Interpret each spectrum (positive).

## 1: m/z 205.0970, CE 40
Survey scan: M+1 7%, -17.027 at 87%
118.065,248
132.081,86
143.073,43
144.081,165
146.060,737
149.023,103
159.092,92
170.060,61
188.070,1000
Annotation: Level 2: Tryptophan | C11H12N2O2 | [M+H]+ | NC(Cc1c[nH]c2ccccc12)C(=O)O The spectrum does not separate it from O=C(O)CNCc1c[nH]c2ccccc12. Belongs to Organoheterocyclic compounds > Indoles and derivatives. RT 419 s.
Annotated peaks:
- 118.065: C8H8N+ (C3H5NO2 lost)
- 132.081: C9H10N+ (C2H3NO2 lost)
- 144.081: C10H10N+ (CH3NO2 lost)
- 146.060: C9H8NO+ (C2H5NO lost)
- 159.092: C10H11N2+ (CH2O2 lost)
- 170.060: C11H8NO+ (H2O + NH3 lost)
- 188.070: C11H10NO2+ (NH3 lost)

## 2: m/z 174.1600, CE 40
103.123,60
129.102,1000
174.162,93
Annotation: Composition C8H20N3O+; not identified further. RT 420 s.
Annotated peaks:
- 103.123: C5H15N2+ (C3H5NO lost)
- 129.102: C6H13N2O+ (C2H7N lost)
Structure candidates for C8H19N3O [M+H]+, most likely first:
- 1-[3-(dimethylamino)propyl]-3-ethylurea, CCNC(=O)NCCCN(C)C 0.20
- other 0.80

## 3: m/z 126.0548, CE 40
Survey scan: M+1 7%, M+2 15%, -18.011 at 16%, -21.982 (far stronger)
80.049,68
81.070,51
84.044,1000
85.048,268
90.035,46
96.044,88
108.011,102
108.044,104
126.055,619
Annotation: Composition C6H8NO2+; not identified further. May be an in-source fragment. RT 421 s.
Annotated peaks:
- 80.049: C5H6N+ (CH2O2 lost)
- 84.044: C4H6NO+ (C2H2O lost)
- 96.044: C5H6NO+ (CH2O lost)
- 108.044: C6H6NO+ (H2O lost)
- 126.055: precursor

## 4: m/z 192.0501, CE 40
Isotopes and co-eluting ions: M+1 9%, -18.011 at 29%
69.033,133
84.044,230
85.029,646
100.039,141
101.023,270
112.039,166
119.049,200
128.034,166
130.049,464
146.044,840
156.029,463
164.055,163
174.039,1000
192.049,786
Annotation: Composition C6H10NO6+; not identified further. RT 422 s.
Annotated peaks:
- 69.033: C4H5O+
- 84.044: C4H6NO+
- 85.029: C4H5O2+
- 100.039: C4H6NO2+ (C2H4O4 lost)
- 101.023: C4H5O3+ (C2H5NO3 lost)
- 112.039: C5H6NO2+ (CH4O4 lost)
- 128.034: C5H6NO3+ (CH2O2 + H2O lost)
- 130.049: C5H8NO3+ (CH2O3 lost)
- 146.044: C5H8NO4+ (CH2O2 lost)
- 156.029: C6H6NO4+ (2 H2O lost)
- 164.055: C5H10NO5+ (CO lost)
- 174.039: C6H8NO5+ (H2O lost)
- 192.049: precursor

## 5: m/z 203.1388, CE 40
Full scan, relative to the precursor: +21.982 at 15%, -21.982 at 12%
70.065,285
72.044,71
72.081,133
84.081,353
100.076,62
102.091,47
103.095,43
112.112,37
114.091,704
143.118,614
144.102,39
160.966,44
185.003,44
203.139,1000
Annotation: Composition C9H19N2O3+; not identified further. RT 422 s.
Annotated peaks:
- 70.065: C4H8N+
- 72.044: C3H6NO+
- 72.081: C4H10N+
- 84.081: C5H10N+
- 100.076: C5H10NO+
- 102.091: C5H12NO+
- 112.112: C7H14N+ (C2H5NO3 lost)
- 114.091: C6H12NO+ (C3H7NO2 lost)
- 143.118: C7H15N2O+ (C2H4O2 lost)
- 144.102: C7H14NO2+ (C2H5NO lost)
- 203.139: precursor

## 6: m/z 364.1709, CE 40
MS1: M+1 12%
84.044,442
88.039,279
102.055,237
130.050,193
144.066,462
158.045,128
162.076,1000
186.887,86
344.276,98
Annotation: Best formula C14H25N3O8 as [M+H]+; not identified further. RT 423 s.
Annotated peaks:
- 84.044: C4H6NO+
- 88.039: C3H6NO2+
- 102.055: C4H8NO2+
- 130.050: C5H8NO3+
- 144.066: C6H10NO3+
- 158.045: C6H8NO4+
- 162.076: C6H12NO4+

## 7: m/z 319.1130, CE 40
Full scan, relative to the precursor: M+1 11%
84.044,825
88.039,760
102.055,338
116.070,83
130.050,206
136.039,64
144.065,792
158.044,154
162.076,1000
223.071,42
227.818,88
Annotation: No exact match. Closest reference: spaglumic acid, CC(=O)NC(CC(=O)O)C(=O)NC(CCC(=O)O)C(=O)O ([M+H]+ 305.0979), shifted by +14.0157 (+CH2). That gives C12H18N2O8 ([M+H]+). Reads as one more CH2 (methylated form or homolog). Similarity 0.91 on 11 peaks. RT 424 s.
Annotated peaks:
- 84.044: C4H6NO+
- 88.039: C3H6NO2+
- 102.055: C4H8NO2+
- 116.070: C5H10NO2+
- 130.050: C5H8NO3+
- 136.039: C7H6NO2+
- 144.065: C6H10NO3+
- 158.044: C6H8NO4+
- 162.076: C6H12NO4+
- 223.071: C10H11N2O4+ (C2H8O4 lost)

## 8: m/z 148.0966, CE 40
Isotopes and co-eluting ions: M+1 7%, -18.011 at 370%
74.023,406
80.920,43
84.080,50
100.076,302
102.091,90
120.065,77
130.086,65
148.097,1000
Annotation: Composition C6H14NO3+; not identified further. Class: Carboxylic acids and derivatives. RT 424 s.
Annotated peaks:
- 74.023: C2H4NO2+ (C4H10O lost)
- 84.080: C5H10N+ (CH2O2 + H2O lost)
- 100.076: C5H10NO+ (CH4O2 lost)
- 102.091: C5H12NO+ (CH2O2 lost)
- 120.065: C4H10NO3+ (C2H4 lost)
- 130.086: C6H12NO2+ (H2O lost)
- 148.097: precursor

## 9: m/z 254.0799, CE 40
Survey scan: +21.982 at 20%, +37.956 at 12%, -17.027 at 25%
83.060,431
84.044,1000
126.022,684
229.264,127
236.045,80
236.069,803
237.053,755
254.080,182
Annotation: Likely formula C7H15N3O5S ([M+H]+, ion C7H16N3O5S+). Class: Carboxylic acids and derivatives. RT 425 s.
Annotated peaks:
- 83.060: C4H7N2+
- 84.044: C4H6NO+
- 126.022: C2H8NO3S+
- 236.069: C7H14N3O4S+ (H2O lost)
- 237.053: C7H13N2O5S+ (NH3 lost)
- 254.080: precursor
Structure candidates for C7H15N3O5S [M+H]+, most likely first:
- NC(=O)CCC(N)C(=O)NCCS(=O)(=O)O (in silico) 0.23
- other 0.77

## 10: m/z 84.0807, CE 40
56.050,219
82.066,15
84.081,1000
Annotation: Composition C5H10N+; not identified further. RT 427 s.
Annotated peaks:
- 56.050: C3H6N+ (C2H4 lost)
- 84.081: precursor
Structure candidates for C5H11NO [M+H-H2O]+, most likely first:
- Prolinol, OCC1CCCN1 0.25
- other 0.75

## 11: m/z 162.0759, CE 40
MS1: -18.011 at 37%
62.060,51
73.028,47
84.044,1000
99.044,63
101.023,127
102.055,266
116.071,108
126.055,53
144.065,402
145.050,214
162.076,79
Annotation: Likely formula C6H11NO4 ([M+H]+, ion C6H12NO4+). Class: Carboxylic acids and derivatives. RT 429 s.
Annotated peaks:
- 62.060: C2H8NO+
- 73.028: C3H5O2+ (C3H7NO2 lost)
- 84.044: C4H6NO+ (C2H6O3 lost)
- 99.044: C5H7O2+ (CH5NO2 lost)
- 101.023: C4H5O3+ (C2H7NO lost)
- 102.055: C4H8NO2+ (C2H4O2 lost)
- 116.071: C5H10NO2+ (CH2O2 lost)
- 126.055: C6H8NO2+ (2 H2O lost)
- 144.065: C6H10NO3+ (H2O lost)
- 145.050: C6H9O4+ (NH3 lost)
- 162.076: precursor
Structure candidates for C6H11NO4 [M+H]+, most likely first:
- methyl glutamate, COC(=O)C(N)CCC(=O)O 0.56
- other 0.44

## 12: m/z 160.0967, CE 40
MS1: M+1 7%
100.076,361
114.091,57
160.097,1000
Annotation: Likely formula C7H13NO3 ([M+H]+, ion C7H14NO3+). RT 434 s.
Annotated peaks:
- 100.076: C5H10NO+ (C2H4O2 lost)
- 114.091: C6H12NO+ (CH2O2 lost)
- 160.097: precursor

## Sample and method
Acquired on: Thermo Q Exactive HF-X Orbitrap
This injection: run type: pooled QC; method: data-dependent MS/MS, positive mode; material: Brain; chromatography: HILIC; SeQuant ZIC- pHILIC (150 x 2.1mm,5um)
Title: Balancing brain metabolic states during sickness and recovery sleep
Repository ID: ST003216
